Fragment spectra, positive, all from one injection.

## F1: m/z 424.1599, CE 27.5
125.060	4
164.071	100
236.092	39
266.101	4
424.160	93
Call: Formula only (level 4): ion C20H26NO9+; adduct uncertain.
Peak formulas, by exact mass: 164.071 = C9H10NO2+; 236.092 = C12H14NO4+ loss of C8H12O5; 424.160 = precursor

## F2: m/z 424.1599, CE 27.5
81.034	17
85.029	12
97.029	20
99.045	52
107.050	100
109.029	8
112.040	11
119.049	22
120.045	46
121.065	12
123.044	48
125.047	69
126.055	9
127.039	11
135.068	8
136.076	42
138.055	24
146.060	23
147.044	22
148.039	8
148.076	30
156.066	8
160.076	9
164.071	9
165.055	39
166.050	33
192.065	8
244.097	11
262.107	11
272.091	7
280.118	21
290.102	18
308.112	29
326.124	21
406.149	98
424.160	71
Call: Composition C20H26NO9+; not identified further.
Peak formulas, by exact mass: 81.034 = C5H5O+; 85.029 = C4H5O2+; 97.029 = C5H5O2+; 99.045 = C5H7O2+; 107.050 = C7H7O+; 109.029 = C6H5O2+; 112.040 = C5H6NO2+; 119.049 = C8H7O+; 120.045 = C7H6NO+; 121.065 = C8H9O+; 123.044 = C7H7O2+; 125.047 = C6H7NO2+•; 126.055 = C6H8NO2+; 127.039 = C6H7O3+; 136.076 = C8H10NO+; 138.055 = C7H8NO2+; 146.060 = C9H8NO+; 147.044 = C9H7O2+; 148.039 = C8H6NO2+; 148.076 = C9H10NO+; 156.066 = C7H10NO3+; 160.076 = C10H10NO+; 164.071 = C9H10NO2+; 165.055 = C9H9O3+; 166.050 = C8H8NO3+; 192.065 = C10H10NO3+; 244.097 = C14H14NO3+ loss of C6H12O6; 262.107 = C14H16NO4+ loss of C6H10O5; 280.118 = C14H18NO5+ loss of C6H8O4; 290.102 = C15H16NO5+ loss of C5H10O4; 308.112 = C15H18NO6+ loss of C5H8O3; 326.124 = C15H20NO7+ loss of C5H6O2; 406.149 = C20H24NO8+ loss of H2O; 424.160 = precursor

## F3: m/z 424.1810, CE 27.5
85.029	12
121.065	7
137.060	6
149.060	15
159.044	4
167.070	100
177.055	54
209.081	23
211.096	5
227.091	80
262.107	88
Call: Composition C17H30NO11+; not identified further.
Peak formulas, by exact mass: 85.029 = C4H5O2+; 121.065 = C8H9O+; 137.060 = C8H9O2+; 149.060 = C9H9O2+; 167.070 = C9H11O3+; 177.055 = C10H9O3+; 209.081 = C11H13O4+; 211.096 = C11H15O4+; 227.091 = C11H15O5+ loss of C6H15NO6; 262.107 = C14H16NO4+ loss of C3H14O7

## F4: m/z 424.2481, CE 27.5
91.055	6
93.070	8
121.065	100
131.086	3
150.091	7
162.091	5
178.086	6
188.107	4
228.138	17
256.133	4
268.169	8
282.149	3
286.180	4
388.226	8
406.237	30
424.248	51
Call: Composition C26H34NO4+; not identified further.
Peak formulas, by exact mass: 91.055 = C7H7+; 93.070 = C7H9+; 121.065 = C8H9O+; 150.091 = C9H12NO+; 162.091 = C10H12NO+; 178.086 = C10H12NO2+; 188.107 = C12H14NO+; 228.138 = C15H18NO+ loss of C11H16O3; 268.169 = C18H22NO+ loss of C8H12O3; 388.226 = C26H30NO2+ loss of 2 H2O; 406.237 = C26H32NO3+ loss of H2O; 424.248 = precursor

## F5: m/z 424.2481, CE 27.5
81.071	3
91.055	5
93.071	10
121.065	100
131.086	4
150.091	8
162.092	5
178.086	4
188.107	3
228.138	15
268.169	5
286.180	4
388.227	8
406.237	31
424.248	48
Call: Composition C26H34NO4+; not identified further.
Peak formulas, by exact mass: 91.055 = C7H7+; 93.071 = C7H9+; 121.065 = C8H9O+; 150.091 = C9H12NO+; 162.092 = C10H12NO+; 228.138 = C15H18NO+ loss of C11H16O3; 286.180 = C18H24NO2+ loss of C8H10O2; 388.227 = C26H30NO2+ loss of 2 H2O; 406.237 = C26H32NO3+ loss of H2O; 424.248 = precursor

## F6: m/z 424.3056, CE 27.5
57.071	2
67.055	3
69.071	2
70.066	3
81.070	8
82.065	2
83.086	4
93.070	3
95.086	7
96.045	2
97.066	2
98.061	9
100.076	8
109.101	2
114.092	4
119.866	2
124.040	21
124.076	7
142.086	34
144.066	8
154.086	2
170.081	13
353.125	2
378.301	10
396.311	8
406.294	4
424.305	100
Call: Composition C24H42NO5+; not identified further.
Peak formulas, by exact mass: 57.071 = C4H9+; 67.055 = C5H7+; 69.071 = C5H9+; 70.066 = C4H8N+; 81.070 = C6H9+; 82.065 = C5H8N+; 83.086 = C6H11+; 93.070 = C7H9+; 95.086 = C7H11+; 96.045 = C5H6NO+; 97.066 = C6H9O+; 98.061 = C5H8NO+; 100.076 = C5H10NO+; 109.101 = C8H13+; 114.092 = C6H12NO+; 124.040 = C6H6NO2+; 124.076 = C7H10NO+; 142.086 = C7H12NO2+; 144.066 = C6H10NO3+; 154.086 = C8H12NO2+; 170.081 = C8H12NO3+; 378.301 = C23H40NO3+ loss of CH2O2; 396.311 = C23H42NO4+ loss of CO; 406.294 = C24H40NO4+ loss of H2O; 424.305 = precursor

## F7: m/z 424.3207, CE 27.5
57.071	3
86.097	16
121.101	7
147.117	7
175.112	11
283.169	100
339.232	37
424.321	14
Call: Composition C28H42NO2+; not identified further.
Peak formulas, by exact mass: 86.097 = C5H12N+; 121.101 = C9H13+; 147.117 = C11H15+; 175.112 = C12H15O+; 283.169 = C19H23O2+ loss of C9H19N; 339.232 = C23H31O2+ loss of C5H11N; 424.321 = precursor

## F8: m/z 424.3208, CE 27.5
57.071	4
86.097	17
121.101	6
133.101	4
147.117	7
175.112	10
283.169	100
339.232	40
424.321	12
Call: Composition C28H42NO2+; not identified further.
Peak formulas, by exact mass: 86.097 = C5H12N+; 121.101 = C9H13+; 133.101 = C10H13+; 147.117 = C11H15+; 175.112 = C12H15O+; 283.169 = C19H23O2+ loss of C9H19N; 339.232 = C23H31O2+ loss of C5H11N; 424.321 = precursor

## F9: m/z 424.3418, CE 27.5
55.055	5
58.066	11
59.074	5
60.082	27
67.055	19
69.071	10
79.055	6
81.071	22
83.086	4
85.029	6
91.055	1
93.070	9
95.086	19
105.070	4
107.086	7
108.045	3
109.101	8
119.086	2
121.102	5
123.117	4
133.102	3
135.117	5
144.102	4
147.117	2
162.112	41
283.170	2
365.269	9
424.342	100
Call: Composition C25H46NO4+; not identified further.
Peak formulas, by exact mass: 55.055 = C4H7+; 58.066 = C3H8N+; 60.082 = C3H10N+; 67.055 = C5H7+; 69.071 = C5H9+; 79.055 = C6H7+; 81.071 = C6H9+; 83.086 = C6H11+; 85.029 = C4H5O2+; 93.070 = C7H9+; 95.086 = C7H11+; 105.070 = C8H9+; 107.086 = C8H11+; 108.045 = C6H6NO+; 109.101 = C8H13+; 119.086 = C9H11+; 121.102 = C9H13+; 123.117 = C9H15+; 133.102 = C10H13+; 135.117 = C10H15+; 144.102 = C7H14NO2+; 147.117 = C11H15+; 162.112 = C7H16NO3+; 365.269 = C22H37O4+ loss of C3H9N; 424.342 = precursor

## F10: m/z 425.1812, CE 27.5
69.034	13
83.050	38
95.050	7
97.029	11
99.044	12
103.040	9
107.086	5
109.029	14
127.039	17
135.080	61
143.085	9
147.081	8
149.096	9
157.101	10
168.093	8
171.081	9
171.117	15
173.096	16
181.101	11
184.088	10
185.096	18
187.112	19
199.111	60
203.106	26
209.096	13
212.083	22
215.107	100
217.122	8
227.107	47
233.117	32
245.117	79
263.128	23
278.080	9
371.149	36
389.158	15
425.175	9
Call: C21H29O9+; most likely C21H28O9 as [M+H]+. No structure assigned. Likely class: Prenol lipids.
Possible structures for C21H28O9 [M+H]+ (probability): 0.43 CC(C=CC1(O)C(C)=CC(=O)CC1(C)COC(=O)CC(C)(O)CC(=O)O)=CC(=O)O; 0.10 CC(C=CC1(O)C(C)=CC(=O)CC1(C)CO)=CC(=O)OC(C)(CC(=O)O)CC(=O)O; 0.47 not listed
Peak formulas, by exact mass: 69.034 = C4H5O+; 83.050 = C5H7O+; 95.050 = C6H7O+; 97.029 = C5H5O2+; 99.044 = C5H7O2+; 103.040 = C4H7O3+; 107.086 = C8H11+; 109.029 = C6H5O2+; 127.039 = C6H7O3+; 135.080 = C9H11O+; 143.085 = C11H11+; 147.081 = C10H11O+; 149.096 = C10H13O+; 157.101 = C12H13+; 171.081 = C12H11O+; 171.117 = C13H15+; 173.096 = C12H13O+; 181.101 = C14H13+; 184.088 = C13H12O+•; 185.096 = C13H13O+; 187.112 = C13H15O+; 199.111 = C14H15O+; 203.106 = C13H15O2+; 209.096 = C15H13O+; 212.083 = C14H12O2+•; 215.107 = C14H15O2+; 217.122 = C14H17O2+; 227.107 = C15H15O2+ loss of C6H14O7; 233.117 = C14H17O3+ loss of C7H12O6; 245.117 = C15H17O3+ loss of C6H12O6; 263.128 = C15H19O4+ loss of C6H10O5; 371.149 = C21H23O6+ loss of 3 H2O

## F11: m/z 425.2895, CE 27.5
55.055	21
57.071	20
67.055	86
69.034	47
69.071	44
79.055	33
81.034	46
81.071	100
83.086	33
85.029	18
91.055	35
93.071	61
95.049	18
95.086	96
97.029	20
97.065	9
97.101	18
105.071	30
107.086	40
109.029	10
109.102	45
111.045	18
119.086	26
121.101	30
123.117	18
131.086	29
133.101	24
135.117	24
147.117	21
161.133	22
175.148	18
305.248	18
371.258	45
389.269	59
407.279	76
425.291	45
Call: Composition C24H41O6+; not identified further.
Peak formulas, by exact mass: 55.055 = C4H7+; 57.071 = C4H9+; 67.055 = C5H7+; 69.034 = C4H5O+; 69.071 = C5H9+; 79.055 = C6H7+; 81.034 = C5H5O+; 81.071 = C6H9+; 83.086 = C6H11+; 85.029 = C4H5O2+; 91.055 = C7H7+; 93.071 = C7H9+; 95.049 = C6H7O+; 95.086 = C7H11+; 97.029 = C5H5O2+; 97.065 = C6H9O+; 97.101 = C7H13+; 105.071 = C8H9+; 107.086 = C8H11+; 109.029 = C6H5O2+; 109.102 = C8H13+; 111.045 = C6H7O2+; 119.086 = C9H11+; 121.101 = C9H13+; 123.117 = C9H15+; 131.086 = C10H11+; 133.101 = C10H13+; 135.117 = C10H15+; 147.117 = C11H15+; 161.133 = C12H17+; 175.148 = C13H19+; 305.248 = C20H33O2+ loss of C4H8O4; 371.258 = C24H35O3+ loss of 3 H2O; 389.269 = C24H37O4+ loss of 2 H2O; 407.279 = C24H39O5+ loss of H2O; 425.291 = precursor

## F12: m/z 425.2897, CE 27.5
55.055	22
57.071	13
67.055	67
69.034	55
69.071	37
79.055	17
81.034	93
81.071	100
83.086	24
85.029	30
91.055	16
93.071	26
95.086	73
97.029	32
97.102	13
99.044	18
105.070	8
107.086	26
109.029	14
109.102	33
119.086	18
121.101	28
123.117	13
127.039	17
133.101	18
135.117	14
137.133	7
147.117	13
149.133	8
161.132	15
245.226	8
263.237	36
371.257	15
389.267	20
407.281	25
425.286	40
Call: Composition C24H41O6+; not identified further.
Peak formulas, by exact mass: 55.055 = C4H7+; 57.071 = C4H9+; 67.055 = C5H7+; 69.034 = C4H5O+; 69.071 = C5H9+; 79.055 = C6H7+; 81.034 = C5H5O+; 81.071 = C6H9+; 83.086 = C6H11+; 85.029 = C4H5O2+; 91.055 = C7H7+; 93.071 = C7H9+; 95.086 = C7H11+; 97.029 = C5H5O2+; 97.102 = C7H13+; 99.044 = C5H7O2+; 105.070 = C8H9+; 107.086 = C8H11+; 109.029 = C6H5O2+; 109.102 = C8H13+; 119.086 = C9H11+; 121.101 = C9H13+; 123.117 = C9H15+; 127.039 = C6H7O3+; 133.101 = C10H13+; 135.117 = C10H15+; 137.133 = C10H17+; 147.117 = C11H15+; 149.133 = C11H17+; 161.132 = C12H17+; 245.226 = C18H29+ loss of C6H12O6; 263.237 = C18H31O+ loss of C6H10O5; 371.257 = C24H35O3+ loss of 3 H2O; 407.281 = C24H39O5+ loss of H2O; 425.286 = precursor

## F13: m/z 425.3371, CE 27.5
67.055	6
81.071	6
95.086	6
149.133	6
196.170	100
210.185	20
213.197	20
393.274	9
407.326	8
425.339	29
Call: C24H45N2O4+; most likely C24H44N2O4 as [M+H]+. No structure assigned.
Peak formulas, by exact mass: 67.055 = C5H7+; 81.071 = C6H9+; 95.086 = C7H11+; 149.133 = C11H17+; 196.170 = C12H22NO+; 210.185 = C13H24NO+; 213.197 = C12H25N2O+; 407.326 = C24H43N2O3+ loss of H2O; 425.339 = precursor

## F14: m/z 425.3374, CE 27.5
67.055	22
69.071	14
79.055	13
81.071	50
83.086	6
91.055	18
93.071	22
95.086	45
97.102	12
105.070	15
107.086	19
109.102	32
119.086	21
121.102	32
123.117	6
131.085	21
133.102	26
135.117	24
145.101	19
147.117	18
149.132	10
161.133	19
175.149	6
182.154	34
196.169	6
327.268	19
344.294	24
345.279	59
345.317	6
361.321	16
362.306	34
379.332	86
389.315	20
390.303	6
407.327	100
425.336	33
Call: Formula only (level 4): C24H44N2O4, [M+H]+.
Peak formulas, by exact mass: 67.055 = C5H7+; 69.071 = C5H9+; 79.055 = C6H7+; 81.071 = C6H9+; 83.086 = C6H11+; 91.055 = C7H7+; 93.071 = C7H9+; 95.086 = C7H11+; 97.102 = C7H13+; 105.070 = C8H9+; 107.086 = C8H11+; 109.102 = C8H13+; 119.086 = C9H11+; 121.102 = C9H13+; 123.117 = C9H15+; 131.085 = C10H11+; 133.102 = C10H13+; 135.117 = C10H15+; 145.101 = C11H13+; 147.117 = C11H15+; 149.132 = C11H17+; 161.133 = C12H17+; 175.149 = C13H19+; 182.154 = C11H20NO+; 196.169 = C12H22NO+; 327.268 = C23H35O+ loss of CH10N2O3; 344.294 = C23H38NO+ loss of CH7NO3; 345.279 = C23H37O2+ loss of CH8N2O2; 361.321 = C23H41N2O+ loss of CH2O2 + H2O; 362.306 = C23H40NO2+ loss of CH5NO2; 379.332 = C23H43N2O2+ loss of CH2O2; 389.315 = C24H41N2O2+ loss of 2 H2O; 407.327 = C24H43N2O3+ loss of H2O; 425.336 = precursor

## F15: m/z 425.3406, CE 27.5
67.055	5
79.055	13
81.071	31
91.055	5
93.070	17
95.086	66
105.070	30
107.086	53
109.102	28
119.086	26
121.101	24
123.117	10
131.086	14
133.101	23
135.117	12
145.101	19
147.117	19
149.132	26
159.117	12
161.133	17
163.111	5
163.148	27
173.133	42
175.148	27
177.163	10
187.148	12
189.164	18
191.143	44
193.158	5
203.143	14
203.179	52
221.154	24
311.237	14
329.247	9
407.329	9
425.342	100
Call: Composition C29H45O2+; not identified further.
Peak formulas, by exact mass: 67.055 = C5H7+; 79.055 = C6H7+; 81.071 = C6H9+; 91.055 = C7H7+; 93.070 = C7H9+; 95.086 = C7H11+; 105.070 = C8H9+; 107.086 = C8H11+; 109.102 = C8H13+; 119.086 = C9H11+; 121.101 = C9H13+; 123.117 = C9H15+; 131.086 = C10H11+; 133.101 = C10H13+; 135.117 = C10H15+; 145.101 = C11H13+; 147.117 = C11H15+; 149.132 = C11H17+; 159.117 = C12H15+; 161.133 = C12H17+; 163.111 = C11H15O+; 163.148 = C12H19+; 173.133 = C13H17+; 175.148 = C13H19+; 177.163 = C13H21+; 187.148 = C14H19+; 189.164 = C14H21+; 191.143 = C13H19O+; 193.158 = C13H21O+; 203.143 = C14H19O+; 203.179 = C15H23+; 221.154 = C14H21O2+; 311.237 = C22H31O+ loss of C7H14O; 329.247 = C22H33O2+ loss of C7H12; 425.342 = precursor

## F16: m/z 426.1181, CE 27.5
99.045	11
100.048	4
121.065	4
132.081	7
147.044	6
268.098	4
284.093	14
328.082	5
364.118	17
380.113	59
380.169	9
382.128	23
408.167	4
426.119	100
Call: Best ion formula, uncertain: C22H20NO8+.
Peak formulas, by exact mass: 99.045 = C5H7O2+; 121.065 = C8H9O+; 132.081 = C9H10N+; 147.044 = C9H7O2+; 268.098 = C16H14NO3+ loss of C6H6O5; 284.093 = C16H14NO4+ loss of C6H6O4; 328.082 = C17H14NO6+ loss of C5H6O2; 364.118 = C21H18NO5+ loss of CH2O3; 380.113 = C21H18NO6+ loss of CH2O2; 382.128 = C21H20NO6+ loss of CO2; 426.119 = precursor

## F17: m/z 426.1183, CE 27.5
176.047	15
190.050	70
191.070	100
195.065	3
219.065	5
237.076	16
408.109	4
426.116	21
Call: The ion is best explained as C22H20NO8+.
Peak formulas, by exact mass: 176.047 = C10H8O3+•; 190.050 = C10H8NO3+; 191.070 = C11H11O3+; 219.065 = C12H11O4+; 237.076 = C12H13O5+ loss of C10H7NO3; 408.109 = C22H18NO7+ loss of H2O; 426.116 = precursor

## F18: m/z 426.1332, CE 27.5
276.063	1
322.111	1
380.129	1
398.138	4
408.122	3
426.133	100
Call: Level 4: C18H23N3O7S | [M+H]+.
Peak formulas, by exact mass: 276.063 = C14H12O6+•; 322.111 = C16H20NO4S+ loss of C2H4N2O3; 380.129 = C17H22N3O5S+ loss of CH2O2; 398.138 = C17H24N3O6S+ loss of CO; 408.122 = C18H22N3O6S+ loss of H2O; 426.133 = precursor

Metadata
Species named by the depositors: Coptis chinensis
Acquired on: Q Exactive
Project: Reference metabolome of Coptis chinensis, several tissues, redundant spectra removed
